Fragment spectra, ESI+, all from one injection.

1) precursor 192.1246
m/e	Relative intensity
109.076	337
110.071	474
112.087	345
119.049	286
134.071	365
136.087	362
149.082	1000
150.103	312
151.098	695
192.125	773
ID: Ion formula C9H14N5+; adduct and structure open. Confidence 0.93. RT 7.3 min.
Peak assignments: 192.125 precursor; 151.098 C7H11N4+ (loss of C2H3N); 150.103 C8H12N3+ (loss of CH2N2); 149.082 C7H9N4+ (loss of C2H5N); 136.087 C7H10N3+ (loss of C2H4N2); 134.071 C7H8N3+ (loss of C2H6N2); 112.087 C5H10N3+ (loss of C4H4N2); 110.071 C5H8N3+ (loss of C4H6N2); 109.076 C6H9N2+ (loss of C3H5N3)

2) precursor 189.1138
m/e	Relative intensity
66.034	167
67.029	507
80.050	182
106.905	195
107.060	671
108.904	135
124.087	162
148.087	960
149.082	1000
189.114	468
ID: Ion formula probably C10H13N4+. Confidence 0.69. RT 7.3 min.
Peak assignments: 189.114 precursor; 149.082 C7H9N4+ (loss of C3H4); 148.087 C8H10N3+ (loss of C2H3N); 124.087 C6H10N3+ (loss of C4H3N); 107.060 C6H7N2+ (loss of C4H6N2); 80.050 C5H6N+; 67.029 C3H3N2+; 66.034 C4H4N+

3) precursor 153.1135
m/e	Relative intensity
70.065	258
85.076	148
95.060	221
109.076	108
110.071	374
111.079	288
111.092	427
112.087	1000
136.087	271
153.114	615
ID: Ion formula C7H13N4+; adduct and structure open. Confidence 1.00. RT 7.4 min.
Peak assignments: 153.114 precursor; 136.087 C7H10N3+ (loss of NH3); 112.087 C5H10N3+ (loss of C2H3N); 111.092 C6H11N2+ (loss of CH2N2); 110.071 C5H8N3+ (loss of C2H5N); 109.076 C6H9N2+ (loss of CH4N2); 95.060 C5H7N2+ (loss of C2H6N2); 85.076 C4H9N2+ (loss of C3H4N2); 70.065 C4H8N+ (loss of C3H5N3)

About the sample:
Run details: a blank or control run
